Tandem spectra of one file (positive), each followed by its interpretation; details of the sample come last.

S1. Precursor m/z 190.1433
190.143 999 C9H20NO3+ precursor
172.134 249 C9H18NO2+
95.088 110
112.114 107 C7H14N+
130.123 70 C7H16NO+
93.064 48
137.076 44
173.118 40 C9H17O3+
167.113 39
173.140 39
126.092 37 C7H12NO+
109.101 33 C8H13+
173.088 31
109.082 27
136.117 27
154.112 19
Composition C9H20NO3+; not identified further. Confidence 0.98. It comes off at 2.0 min.

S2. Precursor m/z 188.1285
170.118 999 C9H16NO2+
188.126 127
171.120 118
125.099 63
107.087 60 C8H11+
142.120 41
152.105 39
153.092 34
171.095 30
Likely formula C9H17NO3 ([M+H]+, ion C9H18NO3+). Confidence 0.98. It comes off at 2.5 min.
Possible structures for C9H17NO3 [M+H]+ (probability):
9-amino-9-oxononanoic acid, NC(=O)CCCCCCCC(=O)O (31%)
3-(2-amino-2-oxoethyl)-5-methylhexanoic acid, CC(C)CC(CC(N)=O)CC(=O)O (5%)
other (64%)

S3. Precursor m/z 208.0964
208.096 999 C11H14NO3+ precursor
105.070 645 C8H9+ (piece *CCc1ccccc1)
76.040 445 C2H6NO2+
133.065 355 C9H9O+ (piece *C(=O)CCc1ccccc1)
190.084 43
133.033 37
106.073 30
162.088 28
191.088 27
76.017 24
191.141 24
189.063 20
77.046 20
134.058 20
C11H13NO3, seen as [M+H]+; assigned to Phenylpropionylglycine, O=C(O)CNC(=O)CCc1ccccc1. Confidence 0.94. It comes off at 2.8 min.
Possible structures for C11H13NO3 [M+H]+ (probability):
Phenylpropionylglycine, O=C(O)CNC(=O)CCc1ccccc1 (94%)
other (6%)

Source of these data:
Species: Homo sapiens
Instrument: maXis
Study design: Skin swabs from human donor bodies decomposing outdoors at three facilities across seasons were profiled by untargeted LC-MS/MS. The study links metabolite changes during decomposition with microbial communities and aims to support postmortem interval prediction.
Material: skin swab
Method: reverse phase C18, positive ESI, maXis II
Extract: 80% methanol
Clinical group: deceased
Treatment: decomposition of donor body outdoors
Study: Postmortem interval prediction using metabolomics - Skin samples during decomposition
